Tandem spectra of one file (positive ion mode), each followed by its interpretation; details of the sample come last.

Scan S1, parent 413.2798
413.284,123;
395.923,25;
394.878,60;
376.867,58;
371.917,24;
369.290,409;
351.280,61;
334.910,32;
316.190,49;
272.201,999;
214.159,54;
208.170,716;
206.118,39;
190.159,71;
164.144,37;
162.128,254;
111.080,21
Likely formula C25H36N2O3 ([M+H]+, ion C25H37N2O3+). RT 323 s.
Peak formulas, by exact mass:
- 162.128 = C11H16N+
- 190.159 = C13H20N+
- 208.170 = C13H22NO+
- 214.159 = C15H20N+
- 272.201 = C18H26NO+
- 316.190 = C19H26NO3+ (C6H11N lost)
- 351.280 = C24H35N2+ (CH2O3 lost)
- 369.290 = C24H37N2O+ (CO2 lost)
- 413.284 = C25H37N2O3+ precursor

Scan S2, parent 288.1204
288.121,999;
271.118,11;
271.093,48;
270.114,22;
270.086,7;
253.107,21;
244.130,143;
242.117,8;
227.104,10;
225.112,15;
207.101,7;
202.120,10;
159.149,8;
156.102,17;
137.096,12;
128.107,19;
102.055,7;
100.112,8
Likely formula C14H19NO4 ([M+Na]+, ion C14H19NNaO4+). RT 91 s.
Peak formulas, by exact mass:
- 100.112 = C6H14N+
- 102.055 = C4H8NO2+
- 128.107 = C7H14NO+
- 137.096 = C9H13O+
- 156.102 = C8H14NO2+
- 202.120 = C11H17NNaO+ (C3H2O3 lost)
- 207.101 = C12H15O3+ (C2H4NNaO lost)
- 225.112 = C12H17O4+ (C2H2NNa lost)
- 227.104 = C13H16NaO2+ (CH3NO2 lost)
- 244.130 = C13H19NNaO2+ (CO2 lost)
- 271.093 = C14H16NaO4+ (NH3 lost)
- 288.121 = C14H19NNaO4+ precursor
Structure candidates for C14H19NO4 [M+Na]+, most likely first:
- Mesopram, CCCOc1cc(C2(C)CNC(=O)O2)ccc1OC 0.12
- not listed 0.88

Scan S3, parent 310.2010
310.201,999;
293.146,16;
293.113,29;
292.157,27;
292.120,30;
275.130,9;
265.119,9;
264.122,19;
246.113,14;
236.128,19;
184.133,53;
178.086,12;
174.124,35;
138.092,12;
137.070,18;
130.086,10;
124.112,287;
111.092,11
Ion formula C17H28NO4+; adduct and structure open. RT 66 s.
Peak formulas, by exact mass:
- 124.112 = C8H14N+
- 138.092 = C8H12NO+
- 178.086 = C10H12NO2+
- 184.133 = C10H18NO2+
- 236.128 = C13H18NO3+ (C4H10O lost)
- 310.201 = C17H28NO4+ precursor

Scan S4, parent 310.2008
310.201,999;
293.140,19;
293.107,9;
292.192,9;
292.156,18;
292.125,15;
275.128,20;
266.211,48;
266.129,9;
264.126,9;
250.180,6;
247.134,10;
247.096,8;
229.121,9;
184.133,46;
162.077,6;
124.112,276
Ion formula C17H28NO4+; adduct and structure open. RT 103 s.
Peak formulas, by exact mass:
- 124.112 = C8H14N+
- 184.133 = C10H18NO2+
- 266.211 = C16H28NO2+ (CO2 lost)
- 310.201 = C17H28NO4+ precursor

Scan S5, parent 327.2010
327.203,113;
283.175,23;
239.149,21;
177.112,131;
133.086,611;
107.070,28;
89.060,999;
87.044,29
Ion formula C14H31O8+; adduct and structure open. Class: Organooxygen compounds. RT 191 s.
Peak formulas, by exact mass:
- 89.060 = C4H9O2+
- 133.086 = C6H13O3+
- 177.112 = C8H17O4+
- 327.203 = C14H31O8+ precursor

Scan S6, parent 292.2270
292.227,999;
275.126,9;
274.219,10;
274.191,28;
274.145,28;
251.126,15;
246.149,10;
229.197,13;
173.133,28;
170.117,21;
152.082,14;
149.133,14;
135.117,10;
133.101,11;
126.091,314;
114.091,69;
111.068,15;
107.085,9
Ion formula C18H30NO2+; adduct and structure open. RT 294 s.
Peak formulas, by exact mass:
- 114.091 = C6H12NO+
- 126.091 = C7H12NO+
- 149.133 = C11H17+
- 170.117 = C9H16NO2+
- 173.133 = C13H17+
- 292.227 = C18H30NO2+ precursor

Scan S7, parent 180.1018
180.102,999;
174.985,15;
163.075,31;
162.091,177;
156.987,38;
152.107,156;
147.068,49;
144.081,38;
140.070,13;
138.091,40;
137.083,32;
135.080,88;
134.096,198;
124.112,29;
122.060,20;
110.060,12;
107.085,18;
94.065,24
Likely formula C10H13NO2 ([M+H]+, ion C10H14NO2+). RT 165 s.
Peak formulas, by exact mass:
- 94.065 = C6H8N+ (C4H6O2 lost)
- 107.085 = C8H11+ (C2H3NO2 lost)
- 110.060 = C6H8NO+ (C4H6O lost)
- 122.060 = C7H8NO+ (C3H6O lost)
- 124.112 = C8H14N+ (C2O2 lost)
- 134.096 = C9H12N+ (CH2O2 lost)
- 135.080 = C9H11O+ (CH3NO lost)
- 137.083 = C8H11NO+•
- 138.091 = C8H12NO+ (C2H2O lost)
- 140.070 = C7H10NO2+ (C3H4 lost)
- 144.081 = C10H10N+ (2 H2O lost)
- 147.068 = C9H9NO+•
- 152.107 = C9H14NO+ (CO lost)
- 162.091 = C10H12NO+ (H2O lost)
- 163.075 = C10H11O2+ (NH3 lost)
- 180.102 = C10H14NO2+ precursor

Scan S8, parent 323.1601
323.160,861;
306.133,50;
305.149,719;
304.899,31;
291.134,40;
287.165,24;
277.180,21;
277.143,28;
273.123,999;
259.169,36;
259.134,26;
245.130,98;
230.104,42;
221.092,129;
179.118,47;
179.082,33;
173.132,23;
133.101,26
Likely formula C16H22N2O5 ([M+H]+, ion C16H23N2O5+). RT 182 s.
Peak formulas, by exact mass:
- 179.118 = C10H15N2O+
- 221.092 = C11H13N2O3+
- 273.123 = C15H17N2O3+ (CH6O2 lost)
- 305.149 = C16H21N2O4+ (H2O lost)
- 306.133 = C16H20NO5+ (NH3 lost)
- 323.160 = C16H23N2O5+ precursor

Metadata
Source given for the study: environmental samples
Instrument: Q Exactive
Method: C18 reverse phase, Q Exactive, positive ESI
Extract: solid phase extraction (PPL), methanol
Material: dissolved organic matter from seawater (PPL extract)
Title: Lab ETNP 2017 and 2018
